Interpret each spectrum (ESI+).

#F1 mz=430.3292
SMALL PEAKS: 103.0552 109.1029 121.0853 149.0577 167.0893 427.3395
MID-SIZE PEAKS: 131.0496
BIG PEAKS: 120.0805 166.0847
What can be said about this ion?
C27H44NO3+; most likely C27H43NO3 as [M+H]+. No structure assigned. RT 8.6 min.
Peak assignments: m/z 103.0552 C8H7+; m/z 109.1029 C8H13+; m/z 120.0805 C8H10N+; m/z 131.0496 C9H7O+; m/z 166.0847 C9H12NO2+

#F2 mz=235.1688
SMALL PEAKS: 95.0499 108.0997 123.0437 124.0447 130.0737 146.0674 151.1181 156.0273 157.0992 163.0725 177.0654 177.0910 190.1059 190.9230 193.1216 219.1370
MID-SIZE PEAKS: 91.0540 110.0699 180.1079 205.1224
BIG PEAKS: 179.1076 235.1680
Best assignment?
The ion is C15H23O2+. RT 6.7 min.
Peak assignments: m/z 91.0540 C7H7+ (loss of C8H16O2); m/z 95.0499 C6H7O+ (loss of C9H16O); m/z 123.0437 C7H7O2+ (loss of C8H16); m/z 177.0910 C11H13O2+ (loss of C4H10); m/z 179.1076 C11H15O2+ (loss of C4H8); m/z 193.1216 C12H17O2+ (loss of C3H6); m/z 205.1224 C13H17O2+ (loss of C2H6); m/z 219.1370 C14H19O2+ (loss of CH4); m/z 235.1680 C15H23O2+ (precursor)

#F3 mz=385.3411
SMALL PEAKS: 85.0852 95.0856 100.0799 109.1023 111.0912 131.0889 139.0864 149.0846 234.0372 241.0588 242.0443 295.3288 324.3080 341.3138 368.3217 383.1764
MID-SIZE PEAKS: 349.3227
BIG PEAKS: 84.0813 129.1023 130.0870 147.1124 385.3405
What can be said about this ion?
Tentative: Lys-C16:0 (C22H44N2O3, [M+H]+), CCCCCCCCCCCCCCCC(=O)NC(CCCCN)C(=O)O, or a close isomer. The isomer CCCCCCCCCCCCCCCC(=O)NCCCCC(N)C(=O)O fits about as well. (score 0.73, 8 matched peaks). RT 6.3 min.
Peak assignments: m/z 84.0813 C5H10N+; m/z 95.0856 C7H11+; m/z 109.1023 C8H13+; m/z 129.1023 C6H13N2O+; m/z 130.0870 C6H12NO2+; m/z 147.1124 C6H15N2O2+; m/z 385.3405 C22H45N2O3+ (precursor)

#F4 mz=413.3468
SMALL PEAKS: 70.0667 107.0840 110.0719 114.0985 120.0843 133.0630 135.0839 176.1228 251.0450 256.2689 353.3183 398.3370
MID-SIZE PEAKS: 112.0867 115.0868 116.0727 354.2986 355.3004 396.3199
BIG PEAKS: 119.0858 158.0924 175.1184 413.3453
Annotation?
Tentative: C16:0 N-Acyl Arginine (C22H44N4O3, [M+H]+), CCCCCCCCCCCCCCCC(=O)NC(CCCN=C(N)N)C(=O)O, or a close isomer. Branching and double-bond position are not determined by this spectrum. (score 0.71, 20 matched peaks). RT 6.4 min.
Peak assignments: m/z 112.0867 C5H10N3+; m/z 115.0868 C5H11N2O+; m/z 158.0924 C6H12N3O2+; m/z 175.1184 C6H15N4O2+; m/z 353.3183 C21H41N2O2+ (loss of CH4N2O); m/z 354.2986 C21H40NO3+ (loss of CH5N3); m/z 396.3199 C22H42N3O3+ (loss of NH3); m/z 413.3453 C22H45N4O3+ (precursor)

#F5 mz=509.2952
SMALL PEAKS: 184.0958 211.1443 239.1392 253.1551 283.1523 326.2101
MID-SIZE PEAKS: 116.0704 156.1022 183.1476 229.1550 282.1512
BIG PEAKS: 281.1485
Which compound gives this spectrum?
C25H41N4O7+; most likely C25H40N4O7 as [M+H]+. No structure assigned. Class: Polypeptides. RT 4.6 min.
Peak assignments: m/z 116.0704 C5H10NO2+; m/z 156.1022 C8H14NO2+; m/z 183.1476 C10H19N2O+; m/z 184.0958 C9H14NO3+; m/z 211.1443 C11H19N2O2+; m/z 229.1550 C11H21N2O3+; m/z 239.1392 C12H19N2O3+; m/z 253.1551 C13H21N2O3+

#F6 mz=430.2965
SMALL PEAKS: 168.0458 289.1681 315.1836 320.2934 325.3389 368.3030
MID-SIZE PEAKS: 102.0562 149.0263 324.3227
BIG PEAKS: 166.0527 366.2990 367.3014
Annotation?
C23H44NO4S+; most likely C23H43NO4S as [M+H]+. No structure assigned. RT 7.2 min.
Peak assignments: m/z 102.0562 C4H8NO2+; m/z 149.0263 C5H9O3S+; m/z 166.0527 C5H12NO3S+; m/z 320.2934 C21H38NO+ (loss of C2H6O3S); m/z 324.3227 C21H42NO+ (loss of C2H2O3S); m/z 366.2990 C22H40NO3+ (loss of CH4OS)

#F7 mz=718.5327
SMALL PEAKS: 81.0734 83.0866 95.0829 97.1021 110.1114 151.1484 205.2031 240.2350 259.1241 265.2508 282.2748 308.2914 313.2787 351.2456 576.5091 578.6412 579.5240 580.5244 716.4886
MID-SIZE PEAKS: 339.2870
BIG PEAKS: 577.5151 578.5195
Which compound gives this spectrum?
The ion is C39H77NO8P+. RT 10.0 min.
Peak assignments: m/z 83.0866 C6H11+; m/z 97.1021 C7H13+; m/z 151.1484 C11H19+; m/z 240.2350 C15H30NO+; m/z 265.2508 C18H33O+; m/z 308.2914 C20H38NO+; m/z 339.2870 C21H39O3+; m/z 576.5091 C33H71NO4P+ (loss of C6H6O4)

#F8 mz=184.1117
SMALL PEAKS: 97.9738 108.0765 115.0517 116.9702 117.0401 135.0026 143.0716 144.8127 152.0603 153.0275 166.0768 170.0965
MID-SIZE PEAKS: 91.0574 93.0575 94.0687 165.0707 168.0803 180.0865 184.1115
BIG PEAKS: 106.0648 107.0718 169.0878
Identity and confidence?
C13H14N+; most likely C13H13N as [M+H]+. No structure assigned. RT 6.5 min.
Peak assignments: m/z 106.0648 C7H8N+ (loss of C6H6); m/z 168.0803 C12H10N+ (loss of CH4); m/z 170.0965 C12H12N+ (loss of CH2); m/z 184.1115 C13H14N+ (precursor)
Chance of each structure for C13H13N [M+H]+: 3-Methyl-N-phenylaniline, Cc1cccc(Nc2ccccc2)c1, p=31%; 4-methyl-N-phenylaniline, Cc1ccc(Nc2ccccc2)cc1, p=5%; 2-methyl-N-phenylaniline, Cc1ccccc1Nc1ccccc1, p=4%; other, p=60%

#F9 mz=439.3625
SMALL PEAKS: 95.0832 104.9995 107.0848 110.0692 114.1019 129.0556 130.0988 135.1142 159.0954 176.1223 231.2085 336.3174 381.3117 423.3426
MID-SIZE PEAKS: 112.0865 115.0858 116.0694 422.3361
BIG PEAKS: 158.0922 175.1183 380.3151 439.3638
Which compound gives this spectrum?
C24H47N4O3+; most likely C24H46N4O3 as [M+H]+. No structure assigned. RT 6.5 min.
Peak assignments: m/z 107.0848 C8H11+; m/z 112.0865 C5H10N3+; m/z 114.1019 C5H12N3+; m/z 115.0858 C5H11N2O+; m/z 129.0556 C6H9O3+; m/z 135.1142 C5H15N2O2+; m/z 158.0922 C6H12N3O2+; m/z 175.1183 C6H15N4O2+; m/z 380.3151 C23H42NO3+ (loss of CH5N3); m/z 381.3117 C22H41N2O3+ (loss of C2H6N2); m/z 422.3361 C24H44N3O3+ (loss of NH3); m/z 439.3638 C24H47N4O3+ (precursor)

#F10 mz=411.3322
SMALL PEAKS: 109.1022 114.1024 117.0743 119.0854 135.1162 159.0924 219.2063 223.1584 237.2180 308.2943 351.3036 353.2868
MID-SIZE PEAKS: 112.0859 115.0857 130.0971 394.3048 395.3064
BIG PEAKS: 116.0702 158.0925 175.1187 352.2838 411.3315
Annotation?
C22H43N4O3+; most likely C22H42N4O3 as [M+H]+. No structure assigned. Class: Carboxylic acids and derivatives. RT 6.0 min.
Peak assignments: m/z 109.1022 C8H13+; m/z 112.0859 C5H10N3+; m/z 114.1024 C5H12N3+; m/z 115.0857 C5H11N2O+; m/z 116.0702 C5H10NO2+; m/z 119.0854 C9H11+; m/z 130.0971 C5H12N3O+; m/z 135.1162 C10H15+; m/z 158.0925 C6H12N3O2+; m/z 159.0924 C10H11N2+; m/z 175.1187 C6H15N4O2+; m/z 219.2063 C11H27N2O2+ (loss of C11H16N2O); m/z 308.2943 C20H38NO+ (loss of C2H5N3O2); m/z 351.3036 C21H39N2O2+ (loss of CH4N2O); m/z 352.2838 C21H38NO3+ (loss of CH5N3); m/z 394.3048 C22H40N3O3+ (loss of NH3); m/z 411.3315 C22H43N4O3+ (precursor)

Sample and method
Source given for the study: environmental samples
MS platform: maXis
Preparation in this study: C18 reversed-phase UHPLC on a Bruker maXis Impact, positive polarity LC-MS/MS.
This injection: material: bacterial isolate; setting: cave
Dataset: Cave Bacteria Metabolic Profiling
